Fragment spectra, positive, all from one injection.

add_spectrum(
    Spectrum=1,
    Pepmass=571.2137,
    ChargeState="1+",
    peak_list=[(287.1133, 14), (286.1102, 100, "C13H20NO4S+"), (245.0667, 7), (244.0637, 66, "C10H14NO4S+ (piece *N(CCC)S(=O)(=O)c1ccc(C(=O)O)cc1)"), (202.0167, 65, "C7H8NO4S+"), (184.9902, 41, "C7H5O4S+ (piece *S(=O)(=O)c1ccc(C(=O)O)cc1)"), (149.0345, 9, "C7H5N2O2+"), (139.0389, 4), (100.1120, 18, "C6H14N+ (piece *N(CCC)CCC)"), (72.0811, 53, "C4H10N+")]
)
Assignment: [2M+H]+ of C13H19NO4S: probenecid, CCCN(CCC)S(=O)(=O)c1ccc(C(=O)O)cc1. Another ion of the same compound would help confirm this. Elutes at 262 s.

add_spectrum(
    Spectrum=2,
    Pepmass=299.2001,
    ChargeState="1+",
    peak_list=[(299.1998, 100, "C20H27O2+ (precursor)"), (284.1768, 2), (147.1175, 3, "C11H15+"), (146.1043, 6), (145.1012, 47, "C11H13+"), (119.0853, 2, "C9H11+"), (95.0854, 1), (82.8660, 1), (70.8968, 1)]
)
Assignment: Tentative composition C20H27O2+. Elutes at 271 s.

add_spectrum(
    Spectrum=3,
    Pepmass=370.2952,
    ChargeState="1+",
    peak_list=[(370.2955, 66, "C21H40NO4+ (precursor)"), (351.1002, 3), (324.1913, 2), (311.2206, 9, "C18H31O4+ (loss of C3H9N)"), (268.2633, 29, "C17H34NO+"), (191.1793, 3), (144.1523, 2), (91.9242, 2), (85.0285, 100, "C4H5O2+"), (60.0812, 13, "C3H10N+")]
)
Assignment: Fragments are those of a acylcarnitine. Mass fits CAR 14:1, C21H39NO4, as [M+H]+. The chain is known only by its carbons and double bonds. Elutes at 287 s.

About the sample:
Organism or sample type: Rattus norvegicus
MS platform: Q Exactive
Preparation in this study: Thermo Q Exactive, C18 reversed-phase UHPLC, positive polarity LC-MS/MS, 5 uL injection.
Sample: material: plasma; method: C18 RP-UHPLC, Q Exactive, positive mode
MassIVE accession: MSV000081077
